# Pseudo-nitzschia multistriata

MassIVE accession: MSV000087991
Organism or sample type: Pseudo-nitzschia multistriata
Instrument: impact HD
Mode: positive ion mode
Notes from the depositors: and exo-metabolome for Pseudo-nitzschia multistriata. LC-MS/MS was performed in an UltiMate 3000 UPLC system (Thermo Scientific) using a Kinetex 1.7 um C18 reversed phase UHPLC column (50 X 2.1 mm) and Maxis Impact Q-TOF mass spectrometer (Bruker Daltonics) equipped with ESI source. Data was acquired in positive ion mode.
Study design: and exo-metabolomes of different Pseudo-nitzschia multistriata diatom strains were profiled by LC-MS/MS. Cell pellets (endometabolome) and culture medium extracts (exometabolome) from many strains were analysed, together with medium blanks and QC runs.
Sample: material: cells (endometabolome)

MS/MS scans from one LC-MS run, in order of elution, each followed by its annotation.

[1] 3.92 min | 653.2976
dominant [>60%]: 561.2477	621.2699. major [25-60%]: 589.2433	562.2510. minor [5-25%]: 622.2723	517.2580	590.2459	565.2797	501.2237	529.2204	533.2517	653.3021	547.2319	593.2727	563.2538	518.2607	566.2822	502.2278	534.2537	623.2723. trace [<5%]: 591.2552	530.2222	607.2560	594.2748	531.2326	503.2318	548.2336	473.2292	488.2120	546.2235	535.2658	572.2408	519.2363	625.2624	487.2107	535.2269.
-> Fragment formulas: 621.2699 C36H37N4O6+, 589.2433 C35H33N4O5+. C37H41N4O7+; most likely C37H40N4O7 as [M+H]+. No structure assigned. Class: Tetrapyrroles and derivatives. Estimated probability 0.96.
Candidates for C37H40N4O7 [M+H]+, with the chance of each: C=Cc1c(C)c2cc3nc(c4c5nc(cc6[nH]c(cc1[nH]2)c(C)c6CC)C(C)=C5C(=O)OC4(OC)C(=O)OC)C(CCC(=O)OC)C3C: 0.08 | C=Cc1c(C)c2cc3nc(c(C(=O)C(=O)OC)c4nc(cc5[nH]c(cc1[nH]2)c(C)c5CC)C(C)=C4C(=O)OC)C(CCC(=O)OC)C3C (in silico): 0.03 | none of these: 0.89

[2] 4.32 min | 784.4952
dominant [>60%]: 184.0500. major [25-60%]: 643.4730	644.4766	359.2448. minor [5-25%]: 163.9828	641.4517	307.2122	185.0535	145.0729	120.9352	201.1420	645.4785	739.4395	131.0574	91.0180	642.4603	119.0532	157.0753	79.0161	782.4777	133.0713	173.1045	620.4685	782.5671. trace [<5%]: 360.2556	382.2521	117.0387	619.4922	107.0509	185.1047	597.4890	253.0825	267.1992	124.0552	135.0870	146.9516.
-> Main product ions: 643.4730 C43H63O4+, 620.4685 C40H62NO4+, 382.2521 C28H32N+. PE 40:10, C45H70NO8P, [M+H]+; phosphatidylethanolamine by its class-specific fragments. Only the total of carbons and double bonds is known.

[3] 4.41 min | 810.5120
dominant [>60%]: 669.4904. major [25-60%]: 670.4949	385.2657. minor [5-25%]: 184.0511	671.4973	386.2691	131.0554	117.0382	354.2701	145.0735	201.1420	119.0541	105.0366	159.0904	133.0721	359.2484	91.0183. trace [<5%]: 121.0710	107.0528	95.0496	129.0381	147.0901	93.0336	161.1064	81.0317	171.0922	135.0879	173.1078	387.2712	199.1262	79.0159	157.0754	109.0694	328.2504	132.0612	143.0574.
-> phosphatidylethanolamine; PE 42:11; C47H72NO8P; [M+H]+. Sum composition; the individual chains are not resolved.
